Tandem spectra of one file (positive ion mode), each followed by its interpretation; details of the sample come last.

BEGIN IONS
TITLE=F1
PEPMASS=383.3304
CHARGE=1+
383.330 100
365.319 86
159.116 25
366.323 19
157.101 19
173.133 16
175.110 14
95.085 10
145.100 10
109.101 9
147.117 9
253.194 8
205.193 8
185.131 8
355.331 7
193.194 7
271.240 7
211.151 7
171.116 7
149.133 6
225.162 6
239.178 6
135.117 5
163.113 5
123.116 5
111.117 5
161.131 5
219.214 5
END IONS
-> The ion is C27H43O+. It comes off at 818 s.
Assigned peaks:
  m/z 383.330 C27H43O+ (precursor)
  m/z 365.319 C27H41+ (loss of H2O)
  m/z 355.331 C26H43+ (loss of CO)
  m/z 271.240 C20H31+
  m/z 253.194 C19H25+
  m/z 239.178 C18H23+
  m/z 225.162 C17H21+
  m/z 205.193 C15H25+
  m/z 193.194 C14H25+
  m/z 185.131 C14H17+
  m/z 175.110 C12H15O+
  m/z 173.133 C13H17+
  m/z 171.116 C13H15+
  m/z 163.113 C11H15O+
  m/z 159.116 C12H15+
  m/z 157.101 C12H13+
  m/z 147.117 C11H15+
  m/z 145.100 C11H13+
  m/z 135.117 C10H15+
  m/z 123.116 C9H15+
  m/z 111.117 C8H15+
  m/z 109.101 C8H13+
  m/z 95.085 C7H11+

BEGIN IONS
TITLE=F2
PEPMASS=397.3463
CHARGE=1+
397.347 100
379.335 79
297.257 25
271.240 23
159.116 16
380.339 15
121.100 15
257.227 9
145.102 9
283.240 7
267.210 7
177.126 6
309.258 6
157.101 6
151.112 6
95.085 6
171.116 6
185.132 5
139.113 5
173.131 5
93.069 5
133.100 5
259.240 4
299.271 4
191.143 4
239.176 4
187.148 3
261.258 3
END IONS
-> The ion is C28H45O+. It comes off at 819 s.
Assigned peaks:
  m/z 397.347 C28H45O+ (precursor)
  m/z 379.335 C28H43+ (loss of H2O)
  m/z 309.258 C23H33+ (loss of C5H12O)
  m/z 299.271 C22H35+ (loss of C6H10O)
  m/z 297.257 C22H33+
  m/z 283.240 C21H31+
  m/z 271.240 C20H31+
  m/z 267.210 C20H27+
  m/z 261.258 C19H33+
  m/z 259.240 C19H31+
  m/z 257.227 C19H29+
  m/z 239.176 C18H23+
  m/z 191.143 C13H19O+
  m/z 187.148 C14H19+
  m/z 185.132 C14H17+
  m/z 177.126 C12H17O+
  m/z 173.131 C13H17+
  m/z 171.116 C13H15+
  m/z 159.116 C12H15+
  m/z 157.101 C12H13+
  m/z 151.112 C10H15O+
  m/z 145.102 C11H13+
  m/z 139.113 C9H15O+
  m/z 95.085 C7H11+
  m/z 93.069 C7H9+

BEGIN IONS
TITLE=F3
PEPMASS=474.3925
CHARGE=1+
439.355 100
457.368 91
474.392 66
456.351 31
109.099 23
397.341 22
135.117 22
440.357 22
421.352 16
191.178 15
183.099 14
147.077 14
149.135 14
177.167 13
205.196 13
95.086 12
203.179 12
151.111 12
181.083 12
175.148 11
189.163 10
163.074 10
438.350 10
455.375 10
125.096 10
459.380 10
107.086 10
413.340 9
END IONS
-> C30H52NO3+; most likely C30H48O3 as [M+NH4]+. No structure assigned. It comes off at 821 s.
Assigned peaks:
  m/z 474.392 C30H52NO3+ (precursor)
  m/z 457.368 C30H49O3+ (loss of NH3)
  m/z 439.355 C30H47O2+ (loss of H2O + NH3)
  m/z 413.340 C28H45O2+ (loss of C2H7NO)
  m/z 397.341 C28H45O+ (loss of C2H7NO2)
  m/z 205.196 C15H25+
  m/z 203.179 C15H23+
  m/z 191.178 C14H23+
  m/z 189.163 C14H21+
  m/z 175.148 C13H19+
  m/z 163.074 C10H11O2+
  m/z 151.111 C10H15O+
  m/z 135.117 C10H15+
  m/z 125.096 C8H13O+
  m/z 109.099 C8H13+
  m/z 107.086 C8H11+
  m/z 95.086 C7H11+

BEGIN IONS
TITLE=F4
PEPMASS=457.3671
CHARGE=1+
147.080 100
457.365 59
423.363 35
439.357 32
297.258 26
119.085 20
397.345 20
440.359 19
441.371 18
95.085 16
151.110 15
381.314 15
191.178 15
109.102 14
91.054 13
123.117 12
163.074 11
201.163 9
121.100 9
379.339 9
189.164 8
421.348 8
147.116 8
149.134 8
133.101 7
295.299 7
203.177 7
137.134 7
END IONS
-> The ion is C30H49O3+. It comes off at 827 s.
Assigned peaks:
  m/z 457.365 C30H49O3+ (precursor)
  m/z 439.357 C30H47O2+ (loss of H2O)
  m/z 421.348 C30H45O+ (loss of 2 H2O)
  m/z 397.345 C28H45O+ (loss of C2H4O2)
  m/z 381.314 C27H41O+ (loss of C3H8O2)
  m/z 379.339 C28H43+ (loss of C2H6O3)
  m/z 297.258 C22H33+
  m/z 295.299 C20H39O+
  m/z 203.177 C15H23+
  m/z 201.163 C15H21+
  m/z 191.178 C14H23+
  m/z 189.164 C14H21+
  m/z 163.074 C10H11O2+
  m/z 151.110 C10H15O+
  m/z 147.116 C11H15+
  m/z 147.080 C10H11O+
  m/z 123.117 C9H15+
  m/z 119.085 C9H11+
  m/z 109.102 C8H13+
  m/z 95.085 C7H11+
  m/z 91.054 C7H7+

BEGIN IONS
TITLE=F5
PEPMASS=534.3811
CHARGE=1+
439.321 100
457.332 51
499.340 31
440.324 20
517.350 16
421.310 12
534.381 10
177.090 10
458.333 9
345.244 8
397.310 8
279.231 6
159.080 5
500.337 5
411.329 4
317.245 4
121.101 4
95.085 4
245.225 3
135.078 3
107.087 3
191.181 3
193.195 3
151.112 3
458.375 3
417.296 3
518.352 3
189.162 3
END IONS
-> C31H52NO6+; most likely C31H48O6 as [M+NH4]+. No structure assigned. It comes off at 828 s.
Assigned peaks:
  m/z 534.381 C31H52NO6+ (precursor)
  m/z 517.350 C31H49O6+ (loss of NH3)
  m/z 500.337 C30H46NO5+ (loss of CH6O)
  m/z 499.340 C31H47O5+ (loss of H2O + NH3)
  m/z 457.332 C29H45O4+ (loss of C2H7NO2)
  m/z 439.321 C29H43O3+ (loss of C2H9NO3)
  m/z 421.310 C29H41O2+
  m/z 411.329 C28H43O2+
  m/z 397.310 C27H41O2+
  m/z 345.244 C22H33O3+
  m/z 317.245 C21H33O2+
  m/z 279.231 C18H31O2+
  m/z 177.090 C11H13O2+
  m/z 159.080 C11H11O+

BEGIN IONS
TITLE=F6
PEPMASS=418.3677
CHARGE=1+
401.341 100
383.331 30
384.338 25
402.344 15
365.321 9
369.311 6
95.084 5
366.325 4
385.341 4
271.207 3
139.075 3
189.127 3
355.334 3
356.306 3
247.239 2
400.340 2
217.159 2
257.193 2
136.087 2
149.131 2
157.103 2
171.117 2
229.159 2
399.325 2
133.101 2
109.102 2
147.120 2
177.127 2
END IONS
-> C27H48NO2+; most likely C27H44O2 as [M+NH4]+. No structure assigned. It comes off at 830 s.
Assigned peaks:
  m/z 401.341 C27H45O2+ (loss of NH3)
  m/z 383.331 C27H43O+ (loss of H2O + NH3)
  m/z 369.311 C26H41O+ (loss of CH7NO)
  m/z 365.321 C27H41+ (loss of 2 H2O + NH3)
  m/z 95.084 C7H11+
Structure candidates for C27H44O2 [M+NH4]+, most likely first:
  7-Oxocholesterol, CC(C)CCCC(C)C1CCC2C3C(=O)C=C4CC(O)CCC4(C)C3CCC12C (0.30)
  CC(C)CCCC(C)C1CCC2C3CC(O)C4=CC(=O)CCC4(C)C3CCC12C (0.11)
  CC(C)CCCC(C)C1CCC2C3CCC45OC4C(=O)CCC5(C)C3CCC12C (0.06)
  CC(C)CCCC(C)C1CCC2C3CC(O)=C4CC5OC5CC4(C)C3CCC12C (0.03)
  not listed (0.50)

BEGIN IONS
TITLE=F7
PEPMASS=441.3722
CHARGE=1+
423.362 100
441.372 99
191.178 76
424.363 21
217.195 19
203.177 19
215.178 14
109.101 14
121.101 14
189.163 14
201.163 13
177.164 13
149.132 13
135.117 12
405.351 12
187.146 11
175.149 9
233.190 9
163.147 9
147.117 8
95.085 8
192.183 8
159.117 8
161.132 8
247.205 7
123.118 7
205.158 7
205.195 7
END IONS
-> The ion is C30H49O2+. It comes off at 832 s.
Assigned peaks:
  m/z 441.372 C30H49O2+ (precursor)
  m/z 423.362 C30H47O+ (loss of H2O)
  m/z 405.351 C30H45+ (loss of 2 H2O)
  m/z 247.205 C17H27O+
  m/z 233.190 C16H25O+
  m/z 217.195 C16H25+
  m/z 215.178 C16H23+
  m/z 205.195 C15H25+
  m/z 205.158 C14H21O+
  m/z 203.177 C15H23+
  m/z 201.163 C15H21+
  m/z 191.178 C14H23+
  m/z 189.163 C14H21+
  m/z 187.146 C14H19+
  m/z 177.164 C13H21+
  m/z 175.149 C13H19+
  m/z 163.147 C12H19+
  m/z 159.117 C12H15+
  m/z 147.117 C11H15+
  m/z 135.117 C10H15+
  m/z 123.118 C9H15+
  m/z 109.101 C8H13+
  m/z 95.085 C7H11+

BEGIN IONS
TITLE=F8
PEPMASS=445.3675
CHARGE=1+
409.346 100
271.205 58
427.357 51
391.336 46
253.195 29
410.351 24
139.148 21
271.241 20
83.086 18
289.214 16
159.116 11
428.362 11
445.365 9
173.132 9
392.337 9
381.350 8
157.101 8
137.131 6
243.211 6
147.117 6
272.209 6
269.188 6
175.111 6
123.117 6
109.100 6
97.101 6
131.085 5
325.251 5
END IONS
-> C29H49O3+; most likely C29H48O3 as [M+H]+. No structure assigned. It comes off at 835 s.
Assigned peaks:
  m/z 445.365 C29H49O3+ (precursor)
  m/z 427.357 C29H47O2+ (loss of H2O)
  m/z 409.346 C29H45O+ (loss of 2 H2O)
  m/z 391.336 C29H43+ (loss of 3 H2O)
  m/z 381.350 C28H45+ (loss of CH2O2 + H2O)
  m/z 289.214 C19H29O2+
  m/z 271.241 C20H31+
  m/z 271.205 C19H27O+
  m/z 243.211 C18H27+
  m/z 175.111 C12H15O+
  m/z 173.132 C13H17+
  m/z 159.116 C12H15+
  m/z 157.101 C12H13+
  m/z 147.117 C11H15+
  m/z 139.148 C10H19+
  m/z 137.131 C10H17+
  m/z 131.085 C10H11+
  m/z 123.117 C9H15+
  m/z 109.100 C8H13+
  m/z 97.101 C7H13+
  m/z 83.086 C6H11+

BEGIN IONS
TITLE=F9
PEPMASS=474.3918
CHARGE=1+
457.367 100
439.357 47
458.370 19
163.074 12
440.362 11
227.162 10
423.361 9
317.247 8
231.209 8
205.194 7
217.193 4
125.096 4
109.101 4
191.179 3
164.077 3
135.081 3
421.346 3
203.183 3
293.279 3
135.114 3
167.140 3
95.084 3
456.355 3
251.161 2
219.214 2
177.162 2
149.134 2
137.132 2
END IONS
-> C30H52NO3+; most likely C30H48O3 as [M+NH4]+. No structure assigned. It comes off at 837 s.
Assigned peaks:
  m/z 457.367 C30H49O3+ (loss of NH3)
  m/z 439.357 C30H47O2+ (loss of H2O + NH3)
  m/z 317.247 C21H33O2+
  m/z 231.209 C17H27+
  m/z 227.162 C13H23O3+
  m/z 217.193 C16H25+
  m/z 205.194 C15H25+
  m/z 163.074 C10H11O2+
  m/z 125.096 C8H13O+

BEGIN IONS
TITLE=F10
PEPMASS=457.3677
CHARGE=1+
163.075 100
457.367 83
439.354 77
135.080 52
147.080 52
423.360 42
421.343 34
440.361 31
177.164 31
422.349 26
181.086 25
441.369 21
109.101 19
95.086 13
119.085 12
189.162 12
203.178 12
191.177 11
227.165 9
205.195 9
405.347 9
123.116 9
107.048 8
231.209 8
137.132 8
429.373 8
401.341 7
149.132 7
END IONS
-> The ion is C30H49O3+. It comes off at 838 s.
Assigned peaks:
  m/z 457.367 C30H49O3+ (precursor)
  m/z 439.354 C30H47O2+ (loss of H2O)
  m/z 429.373 C29H49O2+ (loss of CO)
  m/z 421.343 C30H45O+ (loss of 2 H2O)
  m/z 401.341 C27H45O2+ (loss of C3H4O)
  m/z 231.209 C17H27+
  m/z 227.165 C13H23O3+
  m/z 205.195 C15H25+
  m/z 203.178 C15H23+
  m/z 191.177 C14H23+
  m/z 189.162 C14H21+
  m/z 181.086 C10H13O3+
  m/z 177.164 C13H21+
  m/z 163.075 C10H11O2+
  m/z 147.080 C10H11O+
  m/z 137.132 C10H17+
  m/z 135.080 C9H11O+
  m/z 123.116 C9H15+
  m/z 119.085 C9H11+
  m/z 109.101 C8H13+
  m/z 107.048 C7H7O+
  m/z 95.086 C7H11+

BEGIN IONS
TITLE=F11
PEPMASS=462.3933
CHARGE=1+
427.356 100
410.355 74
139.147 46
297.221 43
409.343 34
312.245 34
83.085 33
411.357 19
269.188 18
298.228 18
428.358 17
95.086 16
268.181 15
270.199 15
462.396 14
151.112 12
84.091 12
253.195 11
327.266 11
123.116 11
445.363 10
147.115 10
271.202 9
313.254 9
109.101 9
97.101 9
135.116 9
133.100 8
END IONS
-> C29H52NO3+; most likely C29H48O3 as [M+NH4]+. No structure assigned. It comes off at 841 s.
Assigned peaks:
  m/z 462.396 C29H52NO3+ (precursor)
  m/z 445.363 C29H49O3+ (loss of NH3)
  m/z 427.356 C29H47O2+ (loss of H2O + NH3)
  m/z 409.343 C29H45O+ (loss of 2 H2O + NH3)
  m/z 253.195 C19H25+
  m/z 151.112 C10H15O+
  m/z 139.147 C10H19+
  m/z 135.116 C10H15+
  m/z 123.116 C9H15+
  m/z 109.101 C8H13+
  m/z 97.101 C7H13+
  m/z 95.086 C7H11+
  m/z 83.085 C6H11+

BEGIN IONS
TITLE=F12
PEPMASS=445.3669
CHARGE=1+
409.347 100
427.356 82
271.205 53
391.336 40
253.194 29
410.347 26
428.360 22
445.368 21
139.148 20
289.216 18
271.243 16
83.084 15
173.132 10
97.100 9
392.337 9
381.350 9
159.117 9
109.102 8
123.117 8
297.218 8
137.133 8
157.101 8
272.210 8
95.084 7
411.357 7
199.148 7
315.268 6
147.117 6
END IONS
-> The ion is C29H49O3+. It comes off at 842 s.
Assigned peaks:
  m/z 445.368 C29H49O3+ (precursor)
  m/z 427.356 C29H47O2+ (loss of H2O)
  m/z 409.347 C29H45O+ (loss of 2 H2O)
  m/z 391.336 C29H43+ (loss of 3 H2O)
  m/z 381.350 C28H45+ (loss of CH2O2 + H2O)
  m/z 315.268 C22H35O+
  m/z 289.216 C19H29O2+
  m/z 271.243 C20H31+
  m/z 271.205 C19H27O+
  m/z 199.148 C15H19+
  m/z 173.132 C13H17+
  m/z 159.117 C12H15+
  m/z 157.101 C12H13+
  m/z 147.117 C11H15+
  m/z 139.148 C10H19+
  m/z 137.133 C10H17+
  m/z 123.117 C9H15+
  m/z 109.102 C8H13+
  m/z 97.100 C7H13+
  m/z 95.084 C7H11+
  m/z 83.084 C6H11+

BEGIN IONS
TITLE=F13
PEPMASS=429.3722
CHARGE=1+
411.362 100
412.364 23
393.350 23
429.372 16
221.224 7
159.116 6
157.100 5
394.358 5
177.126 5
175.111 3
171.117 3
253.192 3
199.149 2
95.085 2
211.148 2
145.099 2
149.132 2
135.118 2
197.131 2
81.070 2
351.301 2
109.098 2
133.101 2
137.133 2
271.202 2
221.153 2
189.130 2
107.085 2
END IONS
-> C29H49O2+; most likely C29H48O2 as [M+H]+. No structure assigned. It comes off at 845 s.
Assigned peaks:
  m/z 429.372 C29H49O2+ (precursor)
  m/z 411.362 C29H47O+ (loss of H2O)
  m/z 393.350 C29H45+ (loss of 2 H2O)
  m/z 221.224 C16H29+
  m/z 177.126 C12H17O+
  m/z 159.116 C12H15+
  m/z 157.100 C12H13+
Structure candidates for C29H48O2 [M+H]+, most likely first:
  CCC(CCC(C)C1CCC2C3C(=O)C=C4CC(O)CCC4(C)C3CCC12C)C(C)C (0.10)
  CCC(CCC(C)C1CCC2C3C(C=O)=C4CC(O)CCC4(C)C3CCC12C)C(C)C (0.08)
  Stigmastane-3,6-dione, CCC(CCC(C)C1CCC2C3CC(=O)C4CC(=O)CCC4(C)C3CCC12C)C(C)C (0.04)
  not listed (0.78)

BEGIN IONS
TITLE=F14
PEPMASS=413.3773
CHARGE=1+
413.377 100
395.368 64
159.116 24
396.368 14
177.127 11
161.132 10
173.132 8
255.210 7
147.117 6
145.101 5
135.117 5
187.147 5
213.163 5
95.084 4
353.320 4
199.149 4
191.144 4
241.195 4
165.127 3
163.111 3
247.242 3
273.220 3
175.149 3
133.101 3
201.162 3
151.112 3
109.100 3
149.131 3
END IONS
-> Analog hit: 7alpha-Hydroxycholesterol | CC(C)CCCC(C)C1CCC2C3C(O)C=C4CC(O)CCC4(C)C3CCC12C | [M+H-H2O]+ | delta +28.0313 | +C2H4. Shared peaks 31, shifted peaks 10. That gives C29H49O+. It comes off at 846 s.
Assigned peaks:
  m/z 413.377 C29H49O+ (precursor)
  m/z 395.368 C29H47+ (loss of H2O)
  m/z 353.320 C26H41+ (loss of C3H8O)
  m/z 273.220 C19H29O+
  m/z 255.210 C19H27+
  m/z 247.242 C18H31+
  m/z 241.195 C18H25+
  m/z 213.163 C16H21+
  m/z 201.162 C15H21+
  m/z 199.149 C15H19+
  m/z 191.144 C13H19O+
  m/z 187.147 C14H19+
  m/z 177.127 C12H17O+
  m/z 175.149 C13H19+
  m/z 173.132 C13H17+
  m/z 165.127 C11H17O+
  m/z 163.111 C11H15O+
  m/z 159.116 C12H15+
  m/z 147.117 C11H15+
  m/z 145.101 C11H13+
  m/z 135.117 C10H15+
  m/z 109.100 C8H13+
  m/z 95.084 C7H11+

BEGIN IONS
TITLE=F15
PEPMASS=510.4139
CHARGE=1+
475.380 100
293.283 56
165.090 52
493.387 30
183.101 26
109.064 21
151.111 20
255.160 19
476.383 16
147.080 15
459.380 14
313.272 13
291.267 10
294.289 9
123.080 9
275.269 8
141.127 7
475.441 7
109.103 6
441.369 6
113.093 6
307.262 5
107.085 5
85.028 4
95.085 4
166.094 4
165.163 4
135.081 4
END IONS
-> C30H56NO5+; most likely C30H52O5 as [M+NH4]+. No structure assigned. It comes off at 846 s.
Assigned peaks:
  m/z 493.387 C30H53O5+ (loss of NH3)
  m/z 475.380 C30H51O4+ (loss of H2O + NH3)
  m/z 313.272 C19H37O3+
  m/z 307.262 C20H35O2+
  m/z 293.283 C20H37O+
  m/z 291.267 C20H35O+
  m/z 255.160 C14H23O4+
  m/z 183.101 C10H15O3+
  m/z 165.090 C10H13O2+
  m/z 151.111 C10H15O+
  m/z 147.080 C10H11O+
  m/z 141.127 C9H17O+
  m/z 123.080 C8H11O+
  m/z 109.103 C8H13+
  m/z 109.064 C7H9O+
  m/z 107.085 C8H11+
  m/z 95.085 C7H11+
  m/z 85.028 C4H5O2+

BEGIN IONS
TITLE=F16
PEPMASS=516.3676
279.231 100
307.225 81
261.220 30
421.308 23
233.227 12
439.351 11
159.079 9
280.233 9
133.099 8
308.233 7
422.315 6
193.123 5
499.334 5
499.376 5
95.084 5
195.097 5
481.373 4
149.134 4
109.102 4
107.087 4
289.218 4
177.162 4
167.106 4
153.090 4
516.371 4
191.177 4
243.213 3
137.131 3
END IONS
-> Unassigned. It comes off at 850 s.

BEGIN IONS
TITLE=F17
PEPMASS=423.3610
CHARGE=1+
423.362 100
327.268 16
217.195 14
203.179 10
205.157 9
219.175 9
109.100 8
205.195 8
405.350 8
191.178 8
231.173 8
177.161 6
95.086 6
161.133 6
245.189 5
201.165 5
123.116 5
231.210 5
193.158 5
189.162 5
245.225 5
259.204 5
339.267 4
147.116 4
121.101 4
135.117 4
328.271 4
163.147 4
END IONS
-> Ion formula probably C30H47O+. It comes off at 851 s.
Assigned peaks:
  m/z 423.362 C30H47O+ (precursor)
  m/z 405.350 C30H45+ (loss of H2O)
  m/z 339.267 C24H35O+ (loss of C6H12)
  m/z 327.268 C23H35O+ (loss of C7H12)
  m/z 259.204 C18H27O+
  m/z 245.225 C18H29+
  m/z 245.189 C17H25O+
  m/z 231.210 C17H27+
  m/z 231.173 C16H23O+
  m/z 219.175 C15H23O+
  m/z 217.195 C16H25+
  m/z 205.195 C15H25+
  m/z 205.157 C14H21O+
  m/z 203.179 C15H23+
  m/z 201.165 C15H21+
  m/z 193.158 C13H21O+
  m/z 191.178 C14H23+
  m/z 189.162 C14H21+
  m/z 163.147 C12H19+
  m/z 147.116 C11H15+
  m/z 135.117 C10H15+
  m/z 123.116 C9H15+
  m/z 109.100 C8H13+
  m/z 95.086 C7H11+

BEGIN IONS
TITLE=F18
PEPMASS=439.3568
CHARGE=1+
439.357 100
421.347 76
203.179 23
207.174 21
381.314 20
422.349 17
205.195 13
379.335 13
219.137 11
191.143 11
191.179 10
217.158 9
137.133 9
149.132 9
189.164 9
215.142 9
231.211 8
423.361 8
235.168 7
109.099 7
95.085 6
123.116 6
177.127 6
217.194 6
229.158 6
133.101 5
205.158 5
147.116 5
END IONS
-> The ion is C30H47O2+. It comes off at 855 s.
Assigned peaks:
  m/z 439.357 C30H47O2+ (precursor)
  m/z 421.347 C30H45O+ (loss of H2O)
  m/z 381.314 C27H41O+ (loss of C3H6O)
  m/z 379.335 C28H43+ (loss of C2H4O2)
  m/z 235.168 C15H23O2+
  m/z 231.211 C17H27+
  m/z 229.158 C16H21O+
  m/z 219.137 C14H19O2+
  m/z 217.194 C16H25+
  m/z 217.158 C15H21O+
  m/z 215.142 C15H19O+
  m/z 207.174 C14H23O+
  m/z 205.195 C15H25+
  m/z 205.158 C14H21O+
  m/z 203.179 C15H23+
  m/z 191.179 C14H23+
  m/z 191.143 C13H19O+
  m/z 189.164 C14H21+
  m/z 177.127 C12H17O+
  m/z 147.116 C11H15+
  m/z 137.133 C10H17+
  m/z 123.116 C9H15+
  m/z 109.099 C8H13+
  m/z 95.085 C7H11+

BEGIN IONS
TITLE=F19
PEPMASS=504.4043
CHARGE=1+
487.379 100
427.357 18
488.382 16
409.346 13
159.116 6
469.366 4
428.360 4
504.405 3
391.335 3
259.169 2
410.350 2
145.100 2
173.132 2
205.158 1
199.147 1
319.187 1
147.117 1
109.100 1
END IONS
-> C31H54NO4+; most likely C31H50O4 as [M+NH4]+. No structure assigned. It comes off at 857 s.
Assigned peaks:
  m/z 504.405 C31H54NO4+ (precursor)
  m/z 487.379 C31H51O4+ (loss of NH3)
  m/z 427.357 C29H47O2+ (loss of C2H7NO2)
  m/z 409.346 C29H45O+ (loss of C2H9NO3)
  m/z 159.116 C12H15+

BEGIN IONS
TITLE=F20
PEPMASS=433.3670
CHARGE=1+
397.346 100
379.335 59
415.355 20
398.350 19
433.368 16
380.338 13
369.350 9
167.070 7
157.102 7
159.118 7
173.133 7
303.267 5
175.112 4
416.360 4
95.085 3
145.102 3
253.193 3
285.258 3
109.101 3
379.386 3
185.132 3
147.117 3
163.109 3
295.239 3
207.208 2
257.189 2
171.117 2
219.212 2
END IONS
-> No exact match. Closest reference: cholestan-6-oxo-3,5-diol (LMST01010126), CC(C)CCCC(C)C1CCC2C3CC(=O)C4(O)CC(O)CCC4(C)C3CCC12C ([M+H]+ 419.3520), shifted by +14.0157 (+CH2). (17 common, 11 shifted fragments) Formula C28H48O3, [M+H]+. The link is tentative. It comes off at 857 s.
Assigned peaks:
  m/z 433.368 C28H49O3+ (precursor)
  m/z 415.355 C28H47O2+ (loss of H2O)
  m/z 397.346 C28H45O+ (loss of 2 H2O)
  m/z 379.335 C28H43+ (loss of 3 H2O)
  m/z 369.350 C27H45+ (loss of CH2O2 + H2O)
  m/z 219.212 C16H27+
  m/z 207.208 C15H27+
  m/z 185.132 C14H17+
  m/z 175.112 C12H15O+
  m/z 173.133 C13H17+
  m/z 171.117 C13H15+
  m/z 159.118 C12H15+
  m/z 157.102 C12H13+
  m/z 147.117 C11H15+
  m/z 145.102 C11H13+
  m/z 109.101 C8H13+
  m/z 95.085 C7H11+

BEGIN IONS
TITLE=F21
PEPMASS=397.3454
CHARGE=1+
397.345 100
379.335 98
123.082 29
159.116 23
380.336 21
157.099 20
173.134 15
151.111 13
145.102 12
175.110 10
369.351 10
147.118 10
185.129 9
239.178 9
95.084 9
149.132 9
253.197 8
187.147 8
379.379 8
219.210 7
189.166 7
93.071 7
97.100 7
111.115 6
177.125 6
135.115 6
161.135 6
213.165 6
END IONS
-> The ion is C28H45O+. Likely class: Steroids and steroid derivatives. May be an in-source fragment of F20. It comes off at 858 s.
Assigned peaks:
  m/z 397.345 C28H45O+ (precursor)
  m/z 379.335 C28H43+ (loss of H2O)
  m/z 369.351 C27H45+ (loss of CO)
  m/z 253.197 C19H25+
  m/z 239.178 C18H23+
  m/z 219.210 C16H27+
  m/z 213.165 C16H21+
  m/z 187.147 C14H19+
  m/z 177.125 C12H17O+
  m/z 175.110 C12H15O+
  m/z 173.134 C13H17+
  m/z 159.116 C12H15+
  m/z 151.111 C10H15O+
  m/z 147.118 C11H15+
  m/z 145.102 C11H13+
  m/z 135.115 C10H15+
  m/z 123.082 C8H11O+
  m/z 111.115 C8H15+
  m/z 97.100 C7H13+
  m/z 95.084 C7H11+
  m/z 93.071 C7H9+

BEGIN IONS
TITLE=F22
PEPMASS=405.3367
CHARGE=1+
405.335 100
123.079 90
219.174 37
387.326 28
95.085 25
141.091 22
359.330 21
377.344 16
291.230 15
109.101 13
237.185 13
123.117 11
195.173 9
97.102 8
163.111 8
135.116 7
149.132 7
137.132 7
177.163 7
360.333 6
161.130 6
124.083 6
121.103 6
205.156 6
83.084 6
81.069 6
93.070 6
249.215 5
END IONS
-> Ion formula probably C26H45O3+. It comes off at 864 s.
Assigned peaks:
  m/z 405.335 C26H45O3+ (precursor)
  m/z 387.326 C26H43O2+ (loss of H2O)
  m/z 377.344 C25H45O2+ (loss of CO)
  m/z 359.330 C25H43O+ (loss of CH2O2)
  m/z 291.230 C19H31O2+
  m/z 237.185 C15H25O2+
  m/z 219.174 C15H23O+
  m/z 205.156 C14H21O+
  m/z 195.173 C13H23O+
  m/z 177.163 C13H21+
  m/z 163.111 C11H15O+
  m/z 141.091 C8H13O2+
  m/z 137.132 C10H17+
  m/z 135.116 C10H15+
  m/z 123.117 C9H15+
  m/z 123.079 C8H11O+
  m/z 109.101 C8H13+
  m/z 97.102 C7H13+
  m/z 95.085 C7H11+
  m/z 93.070 C7H9+
  m/z 83.084 C6H11+
  m/z 81.069 C6H9+

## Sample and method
Organism or sample type: Euphorbia milii
Instrument: Maxis II q-TOF
Preparation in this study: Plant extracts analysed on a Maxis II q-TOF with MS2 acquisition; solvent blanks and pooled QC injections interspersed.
Dataset: Various plant parts
